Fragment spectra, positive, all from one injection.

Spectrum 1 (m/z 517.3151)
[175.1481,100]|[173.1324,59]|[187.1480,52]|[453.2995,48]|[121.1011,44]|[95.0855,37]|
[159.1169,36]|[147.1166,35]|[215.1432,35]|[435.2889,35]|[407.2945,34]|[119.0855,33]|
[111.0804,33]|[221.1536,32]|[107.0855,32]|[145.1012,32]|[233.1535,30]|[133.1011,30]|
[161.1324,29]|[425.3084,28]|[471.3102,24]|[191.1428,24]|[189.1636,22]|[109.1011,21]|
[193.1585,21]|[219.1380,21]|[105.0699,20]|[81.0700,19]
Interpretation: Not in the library, but it fragments like ilexgeninA (CC1CCC2(C(=O)O)CCC3(C)C(=CCC4C5(C)CCC(O)C(C)(C(=O)O)C5CCC43C)C2C1(C)O) offset by +13.9793 = +O -H2. Formula C30H44O7, [M+H]+. Likely change: CH2 oxidized to a carbonyl. The link is tentative. It comes off at 4.3 min.
Assigned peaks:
- 81.0700: C6H9+
- 95.0855: C7H11+
- 105.0699: C8H9+
- 107.0855: C8H11+
- 109.1011: C8H13+
- 119.0855: C9H11+
- 121.1011: C9H13+
- 133.1011: C10H13+
- 145.1012: C11H13+
- 147.1166: C11H15+
- 159.1169: C12H15+
- 161.1324: C12H17+
- 173.1324: C13H17+
- 175.1481: C13H19+
- 187.1480: C14H19+
- 189.1636: C14H21+
- 191.1428: C13H19O+
- 193.1585: C13H21O+
- 215.1432: C15H19O+
- 219.1380: C14H19O2+
- 221.1536: C14H21O2+
- 233.1535: C15H21O2+
- 407.2945: C28H39O2+ loss of C2H6O5
- 435.2889: C29H39O3+ loss of CH6O4
- 453.2995: C29H41O4+ loss of CH2O2 + H2O

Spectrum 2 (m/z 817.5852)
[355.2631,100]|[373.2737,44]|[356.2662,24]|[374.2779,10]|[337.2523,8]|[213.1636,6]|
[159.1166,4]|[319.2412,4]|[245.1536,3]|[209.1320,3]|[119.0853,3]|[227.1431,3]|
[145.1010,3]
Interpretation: Composition C48H81O10+; not identified further. Likely class: Steroids and steroid derivatives. It comes off at 4.3 min.
Assigned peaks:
- 213.1636: C16H21+
- 337.2523: C24H33O+
- 355.2631: C24H35O2+
- 373.2737: C24H37O3+
Candidates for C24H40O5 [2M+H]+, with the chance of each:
- cholic acid, CC(CCC(=O)O)C1CCC2C3C(O)CC4CC(O)CCC4(C)C3CC(O)C12C (0.30)
- not listed (0.70)

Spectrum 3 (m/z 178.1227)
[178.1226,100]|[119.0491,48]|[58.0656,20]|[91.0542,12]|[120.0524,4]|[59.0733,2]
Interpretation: Composition C11H16NO+; not identified further. It comes off at 4.2 min.
Assigned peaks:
- 58.0656: C3H8N+ loss of C8H8O
- 91.0542: C7H7+ loss of C4H9NO
- 119.0491: C8H7O+ loss of C3H9N
- 178.1226: precursor
Candidates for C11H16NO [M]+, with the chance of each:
- (3-formylphenyl)methyl-trimethylazanium, C[N+](C)(C)Cc1cccc(C=O)c1 (0.34)
- (2-formylphenyl)methyl-trimethylazanium, C[N+](C)(C)Cc1ccccc1C=O (0.27)
- trimethyl(phenacyl)azanium, C[N+](C)(C)CC(=O)c1ccccc1 (0.16)
- (4-formylphenyl)methyl-trimethylazanium, C[N+](C)(C)Cc1ccc(C=O)cc1 (0.04)
- not listed (0.19)

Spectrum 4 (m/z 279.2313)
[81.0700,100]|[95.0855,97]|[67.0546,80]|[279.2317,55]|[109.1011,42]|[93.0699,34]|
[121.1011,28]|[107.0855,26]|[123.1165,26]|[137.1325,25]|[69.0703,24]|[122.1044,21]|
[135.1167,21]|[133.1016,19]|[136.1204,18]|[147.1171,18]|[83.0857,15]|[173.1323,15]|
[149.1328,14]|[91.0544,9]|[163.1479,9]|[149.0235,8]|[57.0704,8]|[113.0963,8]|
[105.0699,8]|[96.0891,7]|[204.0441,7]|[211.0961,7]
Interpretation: Composition C18H31O2+; not identified further. Likely class: Fatty Acyls. It comes off at 4.0 min.
Assigned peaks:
- 57.0704: C4H9+
- 67.0546: C5H7+
- 69.0703: C5H9+
- 81.0700: C6H9+ loss of C12H22O2
- 83.0857: C6H11+ loss of C12H20O2
- 91.0544: C7H7+ loss of C11H24O2
- 93.0699: C7H9+ loss of C11H22O2
- 95.0855: C7H11+ loss of C11H20O2
- 105.0699: C8H9+ loss of C10H22O2
- 107.0855: C8H11+ loss of C10H20O2
- 109.1011: C8H13+ loss of C10H18O2
- 113.0963: C7H13O+ loss of C11H18O
- 121.1011: C9H13+ loss of C9H18O2
- 123.1165: C9H15+ loss of C9H16O2
- 133.1016: C10H13+ loss of C8H18O2
- 135.1167: C10H15+ loss of C8H16O2
- 137.1325: C10H17+ loss of C8H14O2
- 147.1171: C11H15+ loss of C7H16O2
- 149.1328: C11H17+ loss of C7H14O2
- 163.1479: C12H19+ loss of C6H12O2
- 279.2317: precursor

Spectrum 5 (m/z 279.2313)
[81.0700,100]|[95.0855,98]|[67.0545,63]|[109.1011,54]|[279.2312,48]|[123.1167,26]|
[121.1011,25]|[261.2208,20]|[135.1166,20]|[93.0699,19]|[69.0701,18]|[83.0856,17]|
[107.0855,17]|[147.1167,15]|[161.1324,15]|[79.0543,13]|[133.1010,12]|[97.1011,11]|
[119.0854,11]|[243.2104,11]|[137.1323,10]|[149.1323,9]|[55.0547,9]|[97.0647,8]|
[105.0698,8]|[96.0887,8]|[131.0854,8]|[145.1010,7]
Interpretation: Composition C18H31O2+; not identified further. Likely class: Fatty Acyls. It comes off at 4.6 min.
Assigned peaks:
- 55.0547: C4H7+
- 67.0545: C5H7+
- 69.0701: C5H9+
- 79.0543: C6H7+
- 81.0700: C6H9+ loss of C12H22O2
- 83.0856: C6H11+ loss of C12H20O2
- 93.0699: C7H9+ loss of C11H22O2
- 95.0855: C7H11+ loss of C11H20O2
- 97.0647: C6H9O+ loss of C12H22O
- 97.1011: C7H13+ loss of C11H18O2
- 105.0698: C8H9+ loss of C10H22O2
- 107.0855: C8H11+ loss of C10H20O2
- 109.1011: C8H13+ loss of C10H18O2
- 119.0854: C9H11+ loss of C9H20O2
- 121.1011: C9H13+ loss of C9H18O2
- 123.1167: C9H15+ loss of C9H16O2
- 131.0854: C10H11+ loss of C8H20O2
- 133.1010: C10H13+ loss of C8H18O2
- 135.1166: C10H15+ loss of C8H16O2
- 137.1323: C10H17+ loss of C8H14O2
- 145.1010: C11H13+ loss of C7H18O2
- 147.1167: C11H15+ loss of C7H16O2
- 149.1323: C11H17+ loss of C7H14O2
- 161.1324: C12H17+ loss of C6H14O2
- 243.2104: C18H27+ loss of 2 H2O
- 261.2208: C18H29O+ loss of H2O
- 279.2312: precursor

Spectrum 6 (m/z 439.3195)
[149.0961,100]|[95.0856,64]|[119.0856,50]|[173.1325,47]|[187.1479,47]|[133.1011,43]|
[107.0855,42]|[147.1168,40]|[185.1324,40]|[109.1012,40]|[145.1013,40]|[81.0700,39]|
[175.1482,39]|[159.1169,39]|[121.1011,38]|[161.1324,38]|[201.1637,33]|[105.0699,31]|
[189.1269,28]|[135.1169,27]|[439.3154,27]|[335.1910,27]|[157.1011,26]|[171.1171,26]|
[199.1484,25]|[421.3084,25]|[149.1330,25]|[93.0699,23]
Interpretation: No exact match. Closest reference: a known compound, COC(=O)C1(C)CCC2(C)CCC3(C)C(=C2C1)CC(=O)C1C2(C)CCC(=O)C(C)(C)C2CCC13C ([M+H]+ 483.3469), shifted by -44.0262 (-C2H4O). Ion C29H43O3+, neutral C29H42O3. The scaffold is a hypothesis. It comes off at 4.2 min.
Assigned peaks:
- 81.0700: C6H9+
- 93.0699: C7H9+
- 95.0856: C7H11+
- 105.0699: C8H9+
- 107.0855: C8H11+
- 109.1012: C8H13+
- 119.0856: C9H11+
- 121.1011: C9H13+
- 133.1011: C10H13+
- 135.1169: C10H15+
- 145.1013: C11H13+
- 147.1168: C11H15+
- 149.0961: C10H13O+
- 149.1330: C11H17+
- 157.1011: C12H13+
- 159.1169: C12H15+
- 161.1324: C12H17+
- 171.1171: C13H15+
- 173.1325: C13H17+
- 175.1482: C13H19+
- 187.1479: C14H19+
- 189.1269: C13H17O+
- 199.1484: C15H19+
- 421.3084: C29H41O2+ loss of H2O
- 439.3154: precursor

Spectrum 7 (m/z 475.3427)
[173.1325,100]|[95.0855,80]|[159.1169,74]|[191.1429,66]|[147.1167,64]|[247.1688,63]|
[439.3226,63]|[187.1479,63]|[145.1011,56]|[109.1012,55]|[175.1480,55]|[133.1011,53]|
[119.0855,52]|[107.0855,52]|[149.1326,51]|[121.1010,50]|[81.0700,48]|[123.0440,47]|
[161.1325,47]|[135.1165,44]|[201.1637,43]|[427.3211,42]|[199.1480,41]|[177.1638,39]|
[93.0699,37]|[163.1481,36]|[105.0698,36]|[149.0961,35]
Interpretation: Level 3: related to the [M+H-H2O]+ ion of Arjungenin, CC1(C)CCC2(C(=O)O)CCC3(C)C(=CCC4C5(C)CC(O)C(O)C(C)(CO)C5CCC43C)C2C1O, with -C (-12.0000 Da). That gives C29H47O5+. Treat the relationship as a lead only. It comes off at 4.4 min.
Assigned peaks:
- 81.0700: C6H9+
- 93.0699: C7H9+
- 95.0855: C7H11+
- 105.0698: C8H9+
- 107.0855: C8H11+
- 109.1012: C8H13+
- 119.0855: C9H11+
- 121.1010: C9H13+
- 133.1011: C10H13+
- 135.1165: C10H15+
- 145.1011: C11H13+
- 147.1167: C11H15+
- 149.1326: C11H17+
- 159.1169: C12H15+
- 161.1325: C12H17+
- 163.1481: C12H19+
- 173.1325: C13H17+
- 175.1480: C13H19+
- 177.1638: C13H21+
- 187.1479: C14H19+
- 191.1429: C13H19O+
- 199.1480: C15H19+
- 201.1637: C15H21+
- 427.3211: C28H43O3+ loss of CH4O2
- 439.3226: C29H43O3+ loss of 2 H2O

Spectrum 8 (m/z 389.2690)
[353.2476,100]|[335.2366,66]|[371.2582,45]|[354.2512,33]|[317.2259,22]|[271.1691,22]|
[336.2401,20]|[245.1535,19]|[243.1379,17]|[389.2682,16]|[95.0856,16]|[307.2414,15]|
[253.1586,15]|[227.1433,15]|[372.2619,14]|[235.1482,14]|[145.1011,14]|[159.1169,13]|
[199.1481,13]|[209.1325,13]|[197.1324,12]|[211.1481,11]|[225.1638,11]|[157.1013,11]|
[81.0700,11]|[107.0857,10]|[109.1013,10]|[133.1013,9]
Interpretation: Composition C24H37O4+; not identified further. Likely class: Steroids and steroid derivatives. It comes off at 4.0 min.
Assigned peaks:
- 81.0700: C6H9+
- 95.0856: C7H11+
- 107.0857: C8H11+
- 109.1013: C8H13+
- 133.1013: C10H13+
- 145.1011: C11H13+
- 157.1013: C12H13+
- 159.1169: C12H15+
- 197.1324: C15H17+ loss of C9H20O4
- 199.1481: C15H19+ loss of C9H18O4
- 209.1325: C16H17+ loss of C8H20O4
- 211.1481: C16H19+ loss of C8H18O4
- 225.1638: C17H21+ loss of C7H16O4
- 227.1433: C16H19O+ loss of C8H18O3
- 243.1379: C16H19O2+ loss of C8H18O2
- 245.1535: C16H21O2+ loss of C8H16O2
- 271.1691: C18H23O2+ loss of C6H14O2
- 307.2414: C23H31+ loss of CH6O4
- 317.2259: C24H29+ loss of H8O4
- 335.2366: C24H31O+ loss of 3 H2O
- 353.2476: C24H33O2+ loss of 2 H2O
- 371.2582: C24H35O3+ loss of H2O
- 389.2682: precursor

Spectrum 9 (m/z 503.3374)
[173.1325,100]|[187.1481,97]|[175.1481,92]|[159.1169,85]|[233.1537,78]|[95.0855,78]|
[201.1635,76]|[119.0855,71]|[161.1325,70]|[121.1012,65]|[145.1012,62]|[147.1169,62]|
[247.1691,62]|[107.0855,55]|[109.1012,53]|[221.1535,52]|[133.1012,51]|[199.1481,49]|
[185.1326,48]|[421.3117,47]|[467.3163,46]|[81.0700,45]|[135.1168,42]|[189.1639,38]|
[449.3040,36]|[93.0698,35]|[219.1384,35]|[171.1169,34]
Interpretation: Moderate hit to ilexgeninA, CC1CCC2(C(=O)O)CCC3(C)C(=CCC4C5(C)CCC(O)C(C)(C(=O)O)C5CCC43C)C2C1(C)O; C30H46O6 as [M+H]+. The formula is firmer than the structure. It comes off at 4.3 min.
Assigned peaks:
- 81.0700: C6H9+
- 93.0698: C7H9+
- 95.0855: C7H11+
- 107.0855: C8H11+
- 109.1012: C8H13+
- 119.0855: C9H11+
- 121.1012: C9H13+
- 133.1012: C10H13+
- 135.1168: C10H15+
- 145.1012: C11H13+
- 147.1169: C11H15+
- 159.1169: C12H15+
- 161.1325: C12H17+
- 171.1169: C13H15+
- 173.1325: C13H17+
- 175.1481: C13H19+
- 185.1326: C14H17+
- 187.1481: C14H19+
- 189.1639: C14H21+
- 199.1481: C15H19+
- 201.1635: C15H21+
- 219.1384: C14H19O2+
- 221.1535: C14H21O2+
- 247.1691: C16H23O2+
- 421.3117: C29H41O2+ loss of CH6O4
- 467.3163: C30H43O4+ loss of 2 H2O

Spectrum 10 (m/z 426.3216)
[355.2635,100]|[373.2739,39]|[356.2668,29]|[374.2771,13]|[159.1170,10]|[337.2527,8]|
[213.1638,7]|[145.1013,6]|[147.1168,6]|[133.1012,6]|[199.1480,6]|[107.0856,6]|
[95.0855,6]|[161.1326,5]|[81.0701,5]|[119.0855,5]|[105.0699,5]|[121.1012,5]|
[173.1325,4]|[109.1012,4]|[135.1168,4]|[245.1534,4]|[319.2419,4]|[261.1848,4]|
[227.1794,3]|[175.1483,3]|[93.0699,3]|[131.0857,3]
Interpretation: C24H40O5, seen as [M+NH4]+. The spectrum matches cholic acid, CC(CCC(=O)O)C1CCC2C3C(O)CC4CC(O)CCC4(C)C3CC(O)C12C (MSI level 2). Compound class: Steroids and steroid derivatives. It comes off at 4.1 min.
Assigned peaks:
- 81.0701: C6H9+
- 93.0699: C7H9+
- 95.0855: C7H11+
- 105.0699: C8H9+
- 107.0856: C8H11+
- 119.0855: C9H11+
- 121.1012: C9H13+
- 131.0857: C10H11+
- 133.1012: C10H13+
- 135.1168: C10H15+
- 145.1013: C11H13+
- 147.1168: C11H15+
- 159.1170: C12H15+
- 161.1326: C12H17+
- 173.1325: C13H17+
- 199.1480: C15H19+
- 213.1638: C16H21+
- 227.1794: C17H23+ loss of C7H21NO5
- 337.2527: C24H33O+ loss of H11NO4
- 355.2635: C24H35O2+ loss of H9NO3
- 373.2739: C24H37O3+ loss of 2 H2O + NH3

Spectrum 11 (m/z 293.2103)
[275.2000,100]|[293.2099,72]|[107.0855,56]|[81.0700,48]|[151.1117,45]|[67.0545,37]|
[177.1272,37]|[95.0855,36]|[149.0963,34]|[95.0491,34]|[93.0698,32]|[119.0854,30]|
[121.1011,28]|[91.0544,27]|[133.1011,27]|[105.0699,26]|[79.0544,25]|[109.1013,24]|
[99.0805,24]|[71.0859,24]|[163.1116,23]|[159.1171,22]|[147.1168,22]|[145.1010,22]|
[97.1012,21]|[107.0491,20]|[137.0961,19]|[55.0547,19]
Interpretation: Composition C18H29O3+; not identified further. Likely class: Fatty Acyls. It comes off at 4.5 min.
Assigned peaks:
- 55.0547: C4H7+
- 67.0545: C5H7+
- 71.0859: C5H11+
- 79.0544: C6H7+
- 81.0700: C6H9+
- 91.0544: C7H7+
- 93.0698: C7H9+
- 95.0491: C6H7O+ loss of C12H22O2
- 95.0855: C7H11+ loss of C11H18O3
- 97.1012: C7H13+ loss of C11H16O3
- 99.0805: C6H11O+ loss of C12H18O2
- 105.0699: C8H9+ loss of C10H20O3
- 107.0491: C7H7O+ loss of C11H22O2
- 107.0855: C8H11+ loss of C10H18O3
- 109.1013: C8H13+ loss of C10H16O3
- 119.0854: C9H11+ loss of C9H18O3
- 121.1011: C9H13+ loss of C9H16O3
- 133.1011: C10H13+ loss of C8H16O3
- 137.0961: C9H13O+ loss of C9H16O2
- 145.1010: C11H13+ loss of C7H16O3
- 147.1168: C11H15+ loss of C7H14O3
- 149.0963: C10H13O+ loss of C8H16O2
- 151.1117: C10H15O+ loss of C8H14O2
- 159.1171: C12H15+ loss of C6H14O3
- 163.1116: C11H15O+ loss of C7H14O2
- 177.1272: C12H17O+ loss of C6H12O2
- 275.2000: C18H27O2+ loss of H2O
- 293.2099: precursor

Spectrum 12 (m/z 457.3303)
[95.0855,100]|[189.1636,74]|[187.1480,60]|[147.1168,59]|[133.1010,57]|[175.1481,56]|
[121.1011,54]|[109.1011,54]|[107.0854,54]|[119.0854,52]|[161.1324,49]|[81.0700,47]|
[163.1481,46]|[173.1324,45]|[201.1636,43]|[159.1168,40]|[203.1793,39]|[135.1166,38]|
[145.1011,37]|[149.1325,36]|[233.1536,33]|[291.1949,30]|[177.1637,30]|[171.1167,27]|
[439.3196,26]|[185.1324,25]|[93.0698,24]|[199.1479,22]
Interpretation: Composition C29H45O4+; not identified further. Likely class: Prenol lipids. It comes off at 4.4 min.
Assigned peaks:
- 81.0700: C6H9+
- 93.0698: C7H9+
- 95.0855: C7H11+
- 107.0854: C8H11+
- 109.1011: C8H13+
- 119.0854: C9H11+
- 121.1011: C9H13+
- 133.1010: C10H13+
- 135.1166: C10H15+
- 145.1011: C11H13+
- 147.1168: C11H15+
- 149.1325: C11H17+
- 159.1168: C12H15+
- 161.1324: C12H17+
- 163.1481: C12H19+
- 171.1167: C13H15+
- 173.1324: C13H17+
- 175.1481: C13H19+
- 177.1637: C13H21+
- 185.1324: C14H17+
- 187.1480: C14H19+
- 189.1636: C14H21+
- 199.1479: C15H19+
- 201.1636: C15H21+
- 203.1793: C15H23+
- 233.1536: C15H21O2+
- 291.1949: C18H27O3+ loss of C11H18O
- 439.3196: C29H43O3+ loss of H2O
Candidates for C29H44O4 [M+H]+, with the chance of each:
- 30-Norhederagenin, C=C1CCC2(C(=O)O)CCC3(C)C(=CCC4C5(C)CCC(O)C(C)(CO)C5CCC43C)C2C1 (0.13)
- CC1=C2C3=CCC4C5(C)CC(O)C(O)C(C)C5CCC4(C)C3(C)CCC2(C(=O)O)CCC1C (0.05)
- not listed (0.82)

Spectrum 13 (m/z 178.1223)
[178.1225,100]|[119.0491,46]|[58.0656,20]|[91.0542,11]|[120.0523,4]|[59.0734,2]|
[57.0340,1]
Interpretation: Composition C11H16NO+; not identified further. Likely class: Benzene and substituted derivatives. It comes off at 4.5 min.
Assigned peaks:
- 58.0656: C3H8N+ loss of C8H8O
- 91.0542: C7H7+ loss of C4H9NO
- 119.0491: C8H7O+ loss of C3H9N
- 178.1225: precursor
Candidates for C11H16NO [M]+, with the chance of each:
- (3-formylphenyl)methyl-trimethylazanium, C[N+](C)(C)Cc1cccc(C=O)c1 (0.34)
- (2-formylphenyl)methyl-trimethylazanium, C[N+](C)(C)Cc1ccccc1C=O (0.27)
- trimethyl(phenacyl)azanium, C[N+](C)(C)CC(=O)c1ccccc1 (0.16)
- (4-formylphenyl)methyl-trimethylazanium, C[N+](C)(C)Cc1ccc(C=O)cc1 (0.04)
- not listed (0.19)

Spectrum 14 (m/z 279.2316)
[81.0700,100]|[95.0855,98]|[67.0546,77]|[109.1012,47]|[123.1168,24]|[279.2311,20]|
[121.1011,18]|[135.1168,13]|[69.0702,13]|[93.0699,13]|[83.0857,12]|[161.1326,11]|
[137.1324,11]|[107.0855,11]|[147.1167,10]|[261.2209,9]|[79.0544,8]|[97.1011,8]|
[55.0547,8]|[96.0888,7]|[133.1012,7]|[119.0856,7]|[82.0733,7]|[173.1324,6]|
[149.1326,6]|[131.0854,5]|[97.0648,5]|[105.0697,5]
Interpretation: Composition C18H31O2+; not identified further. Likely class: Fatty Acyls. It comes off at 4.2 min.
Assigned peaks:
- 55.0547: C4H7+
- 67.0546: C5H7+
- 69.0702: C5H9+
- 79.0544: C6H7+
- 81.0700: C6H9+ loss of C12H22O2
- 83.0857: C6H11+ loss of C12H20O2
- 93.0699: C7H9+ loss of C11H22O2
- 95.0855: C7H11+ loss of C11H20O2
- 97.0648: C6H9O+ loss of C12H22O
- 97.1011: C7H13+ loss of C11H18O2
- 105.0697: C8H9+ loss of C10H22O2
- 107.0855: C8H11+ loss of C10H20O2
- 109.1012: C8H13+ loss of C10H18O2
- 119.0856: C9H11+ loss of C9H20O2
- 121.1011: C9H13+ loss of C9H18O2
- 123.1168: C9H15+ loss of C9H16O2
- 131.0854: C10H11+ loss of C8H20O2
- 133.1012: C10H13+ loss of C8H18O2
- 135.1168: C10H15+ loss of C8H16O2
- 137.1324: C10H17+ loss of C8H14O2
- 147.1167: C11H15+ loss of C7H16O2
- 149.1326: C11H17+ loss of C7H14O2
- 161.1326: C12H17+ loss of C6H14O2
- 261.2209: C18H29O+ loss of H2O
- 279.2311: precursor

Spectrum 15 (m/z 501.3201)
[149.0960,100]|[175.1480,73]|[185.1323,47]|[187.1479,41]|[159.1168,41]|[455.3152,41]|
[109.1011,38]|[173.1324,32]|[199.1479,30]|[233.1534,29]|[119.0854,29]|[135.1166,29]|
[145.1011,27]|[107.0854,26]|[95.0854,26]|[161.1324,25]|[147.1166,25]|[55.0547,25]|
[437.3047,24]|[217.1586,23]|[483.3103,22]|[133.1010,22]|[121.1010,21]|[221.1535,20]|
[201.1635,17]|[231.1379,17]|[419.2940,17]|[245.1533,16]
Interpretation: Composition C30H45O6+; not identified further. Likely class: Prenol lipids. It comes off at 4.6 min.
Assigned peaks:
- 55.0547: C4H7+
- 95.0854: C7H11+
- 107.0854: C8H11+
- 109.1011: C8H13+
- 119.0854: C9H11+
- 121.1010: C9H13+
- 133.1010: C10H13+
- 135.1166: C10H15+
- 145.1011: C11H13+
- 147.1166: C11H15+
- 149.0960: C10H13O+
- 159.1168: C12H15+
- 161.1324: C12H17+
- 173.1324: C13H17+
- 175.1480: C13H19+
- 185.1323: C14H17+
- 187.1479: C14H19+
- 199.1479: C15H19+
- 201.1635: C15H21+
- 217.1586: C15H21O+
- 221.1535: C14H21O2+
- 231.1379: C15H19O2+
- 233.1534: C15H21O2+
- 245.1533: C16H21O2+
- 419.2940: C29H39O2+ loss of CH6O4
- 437.3047: C29H41O3+ loss of CH2O2 + H2O
- 455.3152: C29H43O4+ loss of CH2O2
- 483.3103: C30H43O5+ loss of H2O

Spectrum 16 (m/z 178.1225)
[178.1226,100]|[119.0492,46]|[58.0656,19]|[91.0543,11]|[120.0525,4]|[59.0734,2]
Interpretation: Composition C11H16NO+; not identified further. Likely class: Benzene and substituted derivatives. It comes off at 4.0 min.
Assigned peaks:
- 58.0656: C3H8N+ loss of C8H8O
- 91.0543: C7H7+ loss of C4H9NO
- 119.0492: C8H7O+ loss of C3H9N
- 178.1226: precursor
Candidates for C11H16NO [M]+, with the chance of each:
- (3-formylphenyl)methyl-trimethylazanium, C[N+](C)(C)Cc1cccc(C=O)c1 (0.34)
- (2-formylphenyl)methyl-trimethylazanium, C[N+](C)(C)Cc1ccccc1C=O (0.27)
- trimethyl(phenacyl)azanium, C[N+](C)(C)CC(=O)c1ccccc1 (0.16)
- (4-formylphenyl)methyl-trimethylazanium, C[N+](C)(C)Cc1ccc(C=O)cc1 (0.04)
- not listed (0.19)

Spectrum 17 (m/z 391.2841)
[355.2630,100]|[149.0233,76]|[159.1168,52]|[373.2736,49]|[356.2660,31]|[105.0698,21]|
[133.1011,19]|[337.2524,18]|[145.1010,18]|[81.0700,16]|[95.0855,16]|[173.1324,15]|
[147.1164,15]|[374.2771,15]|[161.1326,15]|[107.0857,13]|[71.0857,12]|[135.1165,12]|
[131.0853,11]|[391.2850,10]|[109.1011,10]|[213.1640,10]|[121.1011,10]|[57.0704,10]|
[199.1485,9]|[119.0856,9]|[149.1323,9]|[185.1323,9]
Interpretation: Composition C24H39O4+; not identified further. Likely class: Steroids and steroid derivatives. It comes off at 4.6 min.
Assigned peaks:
- 57.0704: C4H9+
- 71.0857: C5H11+
- 81.0700: C6H9+
- 95.0855: C7H11+
- 105.0698: C8H9+
- 107.0857: C8H11+
- 109.1011: C8H13+
- 119.0856: C9H11+
- 121.1011: C9H13+
- 131.0853: C10H11+
- 133.1011: C10H13+
- 135.1165: C10H15+
- 145.1010: C11H13+
- 147.1164: C11H15+
- 149.0233: C8H5O3+
- 149.1323: C11H17+
- 159.1168: C12H15+
- 161.1326: C12H17+
- 173.1324: C13H17+
- 185.1323: C14H17+
- 199.1485: C15H19+ loss of C9H20O4
- 213.1640: C16H21+ loss of C8H18O4
- 337.2524: C24H33O+ loss of 3 H2O
- 355.2630: C24H35O2+ loss of 2 H2O
- 373.2736: C24H37O3+ loss of H2O
- 391.2850: precursor

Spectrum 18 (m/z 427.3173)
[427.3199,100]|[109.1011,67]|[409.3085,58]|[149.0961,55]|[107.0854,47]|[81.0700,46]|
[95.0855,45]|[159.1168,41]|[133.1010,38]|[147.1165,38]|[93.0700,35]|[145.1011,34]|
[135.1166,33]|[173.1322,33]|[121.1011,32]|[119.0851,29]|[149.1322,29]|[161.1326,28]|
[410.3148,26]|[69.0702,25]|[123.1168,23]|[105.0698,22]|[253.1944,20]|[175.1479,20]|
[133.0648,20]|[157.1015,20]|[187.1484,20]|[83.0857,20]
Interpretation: Composition C28H43O3+; not identified further. It comes off at 4.6 min.
Assigned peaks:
- 69.0702: C5H9+
- 81.0700: C6H9+
- 83.0857: C6H11+
- 93.0700: C7H9+
- 95.0855: C7H11+
- 105.0698: C8H9+
- 107.0854: C8H11+
- 109.1011: C8H13+
- 119.0851: C9H11+
- 121.1011: C9H13+
- 123.1168: C9H15+
- 133.0648: C9H9O+
- 133.1010: C10H13+
- 135.1166: C10H15+
- 145.1011: C11H13+
- 147.1165: C11H15+
- 149.0961: C10H13O+
- 149.1322: C11H17+
- 157.1015: C12H13+
- 159.1168: C12H15+
- 161.1326: C12H17+
- 173.1322: C13H17+
- 175.1479: C13H19+
- 187.1484: C14H19+
- 253.1944: C19H25+ loss of C9H18O3
- 409.3085: C28H41O2+ loss of H2O
- 427.3199: precursor

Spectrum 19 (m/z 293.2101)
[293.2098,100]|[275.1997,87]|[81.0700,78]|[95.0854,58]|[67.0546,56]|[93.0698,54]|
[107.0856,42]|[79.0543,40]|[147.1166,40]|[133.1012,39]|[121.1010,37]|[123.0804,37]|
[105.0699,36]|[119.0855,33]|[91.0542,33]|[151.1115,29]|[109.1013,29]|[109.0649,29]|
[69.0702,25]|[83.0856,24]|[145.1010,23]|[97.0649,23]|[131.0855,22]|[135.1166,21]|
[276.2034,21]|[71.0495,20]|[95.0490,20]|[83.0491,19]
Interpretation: Composition C18H29O3+; not identified further. Likely class: Fatty Acyls. It comes off at 4.3 min.
Assigned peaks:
- 67.0546: C5H7+
- 69.0702: C5H9+
- 71.0495: C4H7O+
- 79.0543: C6H7+
- 81.0700: C6H9+
- 83.0491: C5H7O+
- 83.0856: C6H11+
- 91.0542: C7H7+
- 93.0698: C7H9+
- 95.0490: C6H7O+ loss of C12H22O2
- 95.0854: C7H11+ loss of C11H18O3
- 97.0649: C6H9O+ loss of C12H20O2
- 105.0699: C8H9+ loss of C10H20O3
- 107.0856: C8H11+ loss of C10H18O3
- 109.0649: C7H9O+ loss of C11H20O2
- 109.1013: C8H13+ loss of C10H16O3
- 119.0855: C9H11+ loss of C9H18O3
- 121.1010: C9H13+ loss of C9H16O3
- 123.0804: C8H11O+ loss of C10H18O2
- 131.0855: C10H11+ loss of C8H18O3
- 133.1012: C10H13+ loss of C8H16O3
- 135.1166: C10H15+ loss of C8H14O3
- 145.1010: C11H13+ loss of C7H16O3
- 147.1166: C11H15+ loss of C7H14O3
- 151.1115: C10H15O+ loss of C8H14O2
- 275.1997: C18H27O2+ loss of H2O
- 293.2098: precursor

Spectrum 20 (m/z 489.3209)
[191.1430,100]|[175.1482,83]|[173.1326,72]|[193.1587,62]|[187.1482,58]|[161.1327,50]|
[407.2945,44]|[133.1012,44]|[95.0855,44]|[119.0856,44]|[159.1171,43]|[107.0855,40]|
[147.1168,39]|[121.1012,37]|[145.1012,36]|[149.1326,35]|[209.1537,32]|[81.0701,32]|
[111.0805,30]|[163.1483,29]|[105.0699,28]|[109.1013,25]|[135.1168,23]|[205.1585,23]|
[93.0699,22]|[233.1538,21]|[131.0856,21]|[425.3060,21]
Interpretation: C29H45O6+; most likely C29H44O6 as [M+H]+. No structure assigned. It comes off at 4.0 min.
Assigned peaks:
- 81.0701: C6H9+
- 93.0699: C7H9+
- 95.0855: C7H11+
- 105.0699: C8H9+
- 107.0855: C8H11+
- 109.1013: C8H13+
- 111.0805: C7H11O+
- 119.0856: C9H11+
- 121.1012: C9H13+
- 131.0856: C10H11+
- 133.1012: C10H13+
- 135.1168: C10H15+
- 145.1012: C11H13+
- 147.1168: C11H15+
- 149.1326: C11H17+
- 159.1171: C12H15+
- 161.1327: C12H17+
- 163.1483: C12H19+
- 173.1326: C13H17+
- 175.1482: C13H19+
- 187.1482: C14H19+
- 191.1430: C13H19O+
- 193.1587: C13H21O+
- 205.1585: C14H21O+
- 209.1537: C13H21O2+
- 233.1538: C15H21O2+
- 407.2945: C28H39O2+ loss of CH6O4
- 425.3060: C28H41O3+ loss of CH2O2 + H2O
Candidates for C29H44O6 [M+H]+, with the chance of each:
- CC1(C)CCC2(C(=O)O)CCC3=C(CCC4C3(C)CCC3C4(C)CC(O)C(O)C3(C)C(=O)O)C2C1 (0.16)
- not listed (0.84)

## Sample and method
Species: Mus musculus
MS platform: Q Exactive
Study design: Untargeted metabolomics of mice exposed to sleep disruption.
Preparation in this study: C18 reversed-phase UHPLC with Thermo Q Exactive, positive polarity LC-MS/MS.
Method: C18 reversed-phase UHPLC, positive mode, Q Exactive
Strain: C57BL/6N
Treatment: sleep disruption (group not specified)
Project: ONR MouseStudy
